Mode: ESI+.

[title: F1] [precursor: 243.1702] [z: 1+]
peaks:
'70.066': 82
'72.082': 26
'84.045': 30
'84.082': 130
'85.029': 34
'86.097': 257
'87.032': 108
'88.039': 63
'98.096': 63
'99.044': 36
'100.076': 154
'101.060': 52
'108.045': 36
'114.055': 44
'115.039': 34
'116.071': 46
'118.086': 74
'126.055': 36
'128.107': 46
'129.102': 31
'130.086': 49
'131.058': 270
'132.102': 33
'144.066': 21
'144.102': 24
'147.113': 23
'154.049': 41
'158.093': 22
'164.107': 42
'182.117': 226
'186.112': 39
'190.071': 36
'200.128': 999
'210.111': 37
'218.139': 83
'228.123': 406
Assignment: Ion formula C12H23N2O3+; adduct and structure open. This ion alone may not settle the call. (p = 0.95). Elutes at 0.5 min.
Annotated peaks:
- 86.097 C5H12N+
- 88.039 C3H6NO2+
- 98.096 C6H12N+
- 100.076 C5H10NO+
- 101.060 C5H9O2+
- 114.055 C5H8NO2+
- 116.071 C5H10NO2+
- 118.086 C5H12NO2+
- 128.107 C7H14NO+
- 130.086 C6H12NO2+
- 164.107 C10H14NO+
- 182.117 C10H16NO2+
- 200.128 C10H18NO3+

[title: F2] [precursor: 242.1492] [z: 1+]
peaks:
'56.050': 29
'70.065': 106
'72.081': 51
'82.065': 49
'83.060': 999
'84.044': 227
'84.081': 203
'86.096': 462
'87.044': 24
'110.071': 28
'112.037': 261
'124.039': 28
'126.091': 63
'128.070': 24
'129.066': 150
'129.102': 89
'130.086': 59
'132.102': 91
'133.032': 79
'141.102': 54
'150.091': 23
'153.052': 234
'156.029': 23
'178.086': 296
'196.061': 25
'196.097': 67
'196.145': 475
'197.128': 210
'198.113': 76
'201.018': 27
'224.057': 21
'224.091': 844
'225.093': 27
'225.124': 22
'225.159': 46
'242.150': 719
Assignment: Ion formula C11H20N3O3+; adduct and structure open. (p = 0.99). Elutes at 0.5 min.
Annotated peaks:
- 70.065 C4H8N+
- 72.081 C4H10N+
- 82.065 C5H8N+
- 83.060 C4H7N2+
- 84.044 C4H6NO+
- 84.081 C5H10N+
- 86.096 C5H12N+
- 126.091 C7H12NO+
- 129.066 C5H9N2O2+
- 129.102 C6H13N2O+
- 130.086 C6H12NO2+
- 132.102 C6H14NO2+
- 141.102 C7H13N2O+
- 153.052 C6H7N3O2+•
- 178.086 C10H12NO2+
- 196.097 C10H14NO3+
- 196.145 C10H18N3O+
- 197.128 C10H17N2O2+
- 198.113 C10H16NO3+
- 242.150 precursor

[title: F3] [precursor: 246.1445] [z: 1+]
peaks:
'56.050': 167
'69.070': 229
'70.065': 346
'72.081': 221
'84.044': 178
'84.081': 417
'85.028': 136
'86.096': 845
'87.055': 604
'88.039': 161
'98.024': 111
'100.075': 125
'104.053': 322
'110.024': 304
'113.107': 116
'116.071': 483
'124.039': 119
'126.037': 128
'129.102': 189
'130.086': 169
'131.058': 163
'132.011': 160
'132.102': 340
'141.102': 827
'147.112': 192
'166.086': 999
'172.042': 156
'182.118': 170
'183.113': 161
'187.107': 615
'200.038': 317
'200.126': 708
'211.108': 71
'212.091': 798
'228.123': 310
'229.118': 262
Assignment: Ion C10H20N3O4+, likely [M+H]+ of C10H19N3O4; structure open. (p = 0.91). Elutes at 0.6 min.
Candidates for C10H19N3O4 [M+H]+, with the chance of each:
- Asparaginyl-Isoleucine, CCC(C)C(NC(=O)C(N)CC(N)=O)C(=O)O (0.18)
- Asn-Leu, CC(C)CC(NC(=O)C(N)CC(N)=O)C(=O)O (0.04)
- other (0.78)
Annotated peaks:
- 56.050 C3H6N+
- 69.070 C5H9+
- 70.065 C4H8N+
- 72.081 C4H10N+
- 84.044 C4H6NO+
- 84.081 C5H10N+
- 85.028 C4H5O2+
- 86.096 C5H12N+
- 87.055 C3H7N2O+
- 88.039 C3H6NO2+
- 98.024 C4H4NO2+
- 100.075 C5H10NO+
- 110.024 C5H4NO2+
- 113.107 C6H13N2+
- 116.071 C5H10NO2+
- 124.039 C6H6NO2+
- 129.102 C6H13N2O+
- 130.086 C6H12NO2+
- 132.102 C6H14NO2+
- 141.102 C7H13N2O+
- 147.112 C6H15N2O2+
- 166.086 C9H12NO2+
- 183.113 C9H15N2O2+
- 187.107 C8H15N2O3+
- 211.108 C10H15N2O3+
- 229.118 C10H17N2O4+

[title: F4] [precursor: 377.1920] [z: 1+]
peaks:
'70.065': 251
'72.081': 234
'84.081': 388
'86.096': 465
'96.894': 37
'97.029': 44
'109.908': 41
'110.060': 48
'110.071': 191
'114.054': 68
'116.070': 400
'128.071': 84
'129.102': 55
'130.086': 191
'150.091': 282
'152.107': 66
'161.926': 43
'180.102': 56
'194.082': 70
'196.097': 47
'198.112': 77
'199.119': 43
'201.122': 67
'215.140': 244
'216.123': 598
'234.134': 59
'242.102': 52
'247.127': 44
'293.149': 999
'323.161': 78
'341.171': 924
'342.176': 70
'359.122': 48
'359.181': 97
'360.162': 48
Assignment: Ion C16H29N2O8+, likely [M+H]+ of C16H28N2O8; structure open. (p = 0.88). Elutes at 0.6 min.
Candidates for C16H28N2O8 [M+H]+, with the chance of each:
- CC(C)C(NCC(=O)C(O)C(O)C(O)CO)C(=O)N1CCCC1C(=O)O (in silico) (0.09)
- CC(C)C(NCC1(O)OC(CO)C(O)C1O)C(=O)N1CCCC1C(=O)O (in silico) (0.05)
- other (0.86)
Annotated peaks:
- 70.065 C4H8N+
- 72.081 C4H10N+
- 84.081 C5H10N+
- 86.096 C5H12N+
- 97.029 C5H5O2+
- 110.060 C6H8NO+
- 114.054 C5H8NO2+
- 116.070 C5H10NO2+
- 128.071 C6H10NO2+
- 129.102 C6H13N2O+
- 130.086 C6H12NO2+
- 150.091 C9H12NO+
- 152.107 C9H14NO+
- 180.102 C10H14NO2+
- 194.082 C10H12NO3+
- 196.097 C10H14NO3+
- 198.112 C10H16NO3+
- 201.122 C9H17N2O3+
- 215.140 C10H19N2O3+
- 216.123 C10H18NO4+
- 234.134 C10H20NO5+
- 242.102 C11H16NO5+
- 293.149 C15H21N2O4+
- 323.161 C16H23N2O5+
- 341.171 C16H25N2O6+
- 359.181 C16H27N2O7+

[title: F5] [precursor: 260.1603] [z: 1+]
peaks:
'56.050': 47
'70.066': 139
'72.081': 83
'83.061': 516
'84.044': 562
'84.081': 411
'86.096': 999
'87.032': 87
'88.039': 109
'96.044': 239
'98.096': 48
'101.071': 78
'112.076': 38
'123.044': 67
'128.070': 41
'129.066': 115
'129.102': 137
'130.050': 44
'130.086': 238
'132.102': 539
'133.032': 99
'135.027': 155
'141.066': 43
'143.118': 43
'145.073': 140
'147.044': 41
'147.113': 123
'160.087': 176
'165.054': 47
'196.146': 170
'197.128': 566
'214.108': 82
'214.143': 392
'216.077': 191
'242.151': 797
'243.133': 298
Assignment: Ion C11H22N3O4+, likely [M+H]+ of C11H21N3O4; structure open. (p = 0.98). Elutes at 0.6 min.
Annotated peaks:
- 56.050 C3H6N+
- 70.066 C4H8N+
- 72.081 C4H10N+
- 83.061 C4H7N2+
- 84.044 C4H6NO+
- 84.081 C5H10N+
- 86.096 C5H12N+
- 88.039 C3H6NO2+
- 96.044 C5H6NO+
- 98.096 C6H12N+
- 101.071 C4H9N2O+
- 123.044 C7H7O2+
- 128.070 C6H10NO2+
- 129.066 C5H9N2O2+
- 129.102 C6H13N2O+
- 130.050 C5H8NO3+
- 130.086 C6H12NO2+
- 132.102 C6H14NO2+
- 141.066 C6H9N2O2+
- 143.118 C7H15N2O+
- 147.113 C6H15N2O2+
- 160.087 C9H10N3+
- 197.128 C10H17N2O2+
- 214.108 C10H16NO4+
- 243.133 C11H19N2O4+

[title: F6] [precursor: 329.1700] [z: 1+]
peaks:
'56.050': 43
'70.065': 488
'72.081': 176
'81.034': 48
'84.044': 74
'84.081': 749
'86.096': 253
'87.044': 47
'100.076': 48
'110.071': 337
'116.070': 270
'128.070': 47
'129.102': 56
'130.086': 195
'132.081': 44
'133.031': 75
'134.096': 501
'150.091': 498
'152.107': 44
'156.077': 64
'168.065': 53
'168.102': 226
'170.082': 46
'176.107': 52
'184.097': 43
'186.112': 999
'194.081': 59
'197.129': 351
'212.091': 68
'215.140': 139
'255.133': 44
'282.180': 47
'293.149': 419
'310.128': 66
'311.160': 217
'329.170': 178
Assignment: Ion C15H25N2O6+, likely [M+H]+ of C15H24N2O6; structure open. (p = 0.93). Elutes at 0.6 min.
Annotated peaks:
- 56.050 C3H6N+
- 70.065 C4H8N+
- 72.081 C4H10N+
- 81.034 C5H5O+
- 84.044 C4H6NO+
- 84.081 C5H10N+
- 86.096 C5H12N+
- 87.044 C4H7O2+
- 100.076 C5H10NO+
- 116.070 C5H10NO2+
- 128.070 C6H10NO2+
- 129.102 C6H13N2O+
- 130.086 C6H12NO2+
- 132.081 C9H10N+
- 134.096 C9H12N+
- 150.091 C9H12NO+
- 152.107 C9H14NO+
- 168.065 C8H10NO3+
- 168.102 C9H14NO2+
- 170.082 C8H12NO3+
- 176.107 C11H14NO+
- 184.097 C9H14NO3+
- 186.112 C9H16NO3+
- 194.081 C10H12NO3+
- 197.129 C10H17N2O2+
- 212.091 C10H14NO4+
- 215.140 C10H19N2O3+
- 255.133 C12H19N2O4+
- 293.149 C15H21N2O4+
- 311.160 C15H23N2O5+
- 329.170 precursor

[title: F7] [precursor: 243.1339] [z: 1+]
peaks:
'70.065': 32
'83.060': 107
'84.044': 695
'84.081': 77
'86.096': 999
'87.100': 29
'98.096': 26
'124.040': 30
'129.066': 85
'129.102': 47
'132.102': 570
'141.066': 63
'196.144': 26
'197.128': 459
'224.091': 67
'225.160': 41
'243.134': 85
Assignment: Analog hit: Pyroglutamylvaline | CC(C)C(NC(=O)C1CCC(=O)N1)C(=O)O | [M+H]+ | delta +14.0157 | +CH2. Ion C11H19N2O4+, neutral C11H18N2O4. Probably one more CH2 (methylated form or homolog); the site is not known. The formula is firmer than the structure. May be an in-source fragment of F5. Elutes at 0.6 min.
Annotated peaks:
- 70.065 C4H8N+
- 84.044 C4H6NO+
- 84.081 C5H10N+
- 86.096 C5H12N+
- 129.066 C5H9N2O2+
- 132.102 C6H14NO2+
- 197.128 C10H17N2O2+
- 243.134 precursor

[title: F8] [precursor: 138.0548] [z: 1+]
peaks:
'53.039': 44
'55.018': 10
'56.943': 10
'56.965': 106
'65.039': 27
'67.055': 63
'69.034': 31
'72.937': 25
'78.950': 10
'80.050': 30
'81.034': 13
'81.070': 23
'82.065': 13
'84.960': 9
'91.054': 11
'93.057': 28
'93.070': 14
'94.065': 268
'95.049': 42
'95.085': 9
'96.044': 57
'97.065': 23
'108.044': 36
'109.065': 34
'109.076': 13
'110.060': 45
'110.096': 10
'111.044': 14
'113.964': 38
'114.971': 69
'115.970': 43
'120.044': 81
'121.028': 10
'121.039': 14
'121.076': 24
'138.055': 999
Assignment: Ion formula C7H8NO2+; adduct and structure open. (p = 1.00). Elutes at 0.7 min.
Annotated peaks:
- 53.039 C4H5+
- 65.039 C5H5+
- 67.055 C5H7+
- 69.034 C4H5O+
- 80.050 C5H6N+
- 81.034 C5H5O+
- 82.065 C5H8N+
- 93.057 C6H7N+•
- 94.065 C6H8N+
- 95.049 C6H7O+
- 96.044 C5H6NO+
- 108.044 C6H6NO+
- 110.060 C6H8NO+
- 111.044 C6H7O2+
- 120.044 C7H6NO+
- 138.055 precursor

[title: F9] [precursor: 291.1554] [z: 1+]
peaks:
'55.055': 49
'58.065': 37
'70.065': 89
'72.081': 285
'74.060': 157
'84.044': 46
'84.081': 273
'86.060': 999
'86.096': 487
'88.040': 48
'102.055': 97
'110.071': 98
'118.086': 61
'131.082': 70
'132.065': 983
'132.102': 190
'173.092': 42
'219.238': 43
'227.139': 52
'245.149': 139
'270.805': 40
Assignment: Ion C12H23N2O6+, likely [M+H]+ of C12H22N2O6; structure open. (p = 0.95). Elutes at 0.7 min.
Candidates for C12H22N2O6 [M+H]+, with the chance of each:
- CCC(C)C(NC(=O)CNC(C(=O)O)C(C)O)C(=O)O (in silico) (0.07)
- CC(C)CC(NC(=O)CNC(C(=O)O)C(C)O)C(=O)O (in silico) (0.06)
- other (0.87)
Annotated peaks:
- 55.055 C4H7+
- 70.065 C4H8N+
- 72.081 C4H10N+
- 74.060 C3H8NO+
- 84.044 C4H6NO+
- 84.081 C5H10N+
- 86.060 C4H8NO+
- 86.096 C5H12N+
- 88.040 C3H6NO2+
- 102.055 C4H8NO2+
- 118.086 C5H12NO2+
- 131.082 C5H11N2O2+
- 132.065 C5H10NO3+
- 132.102 C6H14NO2+
- 173.092 C7H13N2O3+
- 227.139 C11H19N2O3+
- 245.149 C11H21N2O4+

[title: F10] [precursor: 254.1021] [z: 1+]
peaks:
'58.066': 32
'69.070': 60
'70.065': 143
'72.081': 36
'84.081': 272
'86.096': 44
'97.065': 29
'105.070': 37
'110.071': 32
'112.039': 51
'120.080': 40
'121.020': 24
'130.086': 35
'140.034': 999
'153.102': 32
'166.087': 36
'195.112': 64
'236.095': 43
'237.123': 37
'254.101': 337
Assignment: Ion C12H16NO5+, likely [M+H]+ of C12H15NO5; structure open. (p = 0.92). Elutes at 0.7 min.
Annotated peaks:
- 69.070 C5H9+
- 70.065 C4H8N+
- 84.081 C5H10N+
- 86.096 C5H12N+
- 112.039 C5H6NO2+
- 120.080 C8H10N+
- 140.034 C6H6NO3+
- 254.101 precursor

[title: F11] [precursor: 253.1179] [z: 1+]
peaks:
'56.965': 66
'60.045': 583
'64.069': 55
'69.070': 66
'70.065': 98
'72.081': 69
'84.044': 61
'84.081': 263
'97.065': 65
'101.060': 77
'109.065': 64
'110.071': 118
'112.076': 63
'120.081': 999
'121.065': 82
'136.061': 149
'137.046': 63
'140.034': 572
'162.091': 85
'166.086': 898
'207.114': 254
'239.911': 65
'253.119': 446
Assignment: Tentative: Ser-phe (C12H16N2O4, [M+H]+), NC(CO)C(=O)NC(Cc1ccccc1)C(=O)O, or a close isomer. Elutes at 0.7 min.
Annotated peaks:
- 60.045 C2H6NO+
- 69.070 C5H9+
- 70.065 C4H8N+
- 72.081 C4H10N+
- 84.044 C4H6NO+
- 84.081 C5H10N+
- 120.081 C8H10N+
- 162.091 C10H12NO+
- 166.086 C9H12NO2+
- 253.119 precursor

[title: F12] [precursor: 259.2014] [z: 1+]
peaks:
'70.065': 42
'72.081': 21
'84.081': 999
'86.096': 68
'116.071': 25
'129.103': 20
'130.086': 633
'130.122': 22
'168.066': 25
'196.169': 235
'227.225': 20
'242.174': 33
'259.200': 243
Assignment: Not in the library, but it fragments like Lys-C8:0 (CCCCCCCC(=O)NC(CCCCN)C(=O)O) offset by -14.0157 = -CH2. That gives C13H26N2O3 ([M+H]+). Suggests one CH2 fewer (demethylated form or lower homolog). The link is tentative. Elutes at 0.8 min.
Annotated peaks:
- 70.065 C4H8N+
- 72.081 C4H10N+
- 84.081 C5H10N+
- 86.096 C5H12N+
- 116.071 C5H10NO2+
- 129.103 C6H13N2O+
- 130.086 C6H12NO2+
- 130.122 C7H16NO+
- 196.169 C12H22NO+
- 242.174 C13H24NO3+
- 259.200 precursor

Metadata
Source: Mus musculus
Mass spectrometer: Q Exactive
Study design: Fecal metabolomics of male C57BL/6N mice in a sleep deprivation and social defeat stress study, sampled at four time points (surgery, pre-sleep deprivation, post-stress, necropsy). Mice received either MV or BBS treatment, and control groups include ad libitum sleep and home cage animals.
Sleep: sleep deprivation
Latitude and longitude as deposited: 42.06 N, 87.67 W
Material: stool
Time: necropsy
Extract: methanol-water (1:1)
Method: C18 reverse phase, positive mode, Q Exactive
Treatment: BBS (control)
Strain: C57BL/6N
Project: ONR Primary - Stool
Keywords: sleep, GNPS, ONR, Stool, Metabolomics
MassIVE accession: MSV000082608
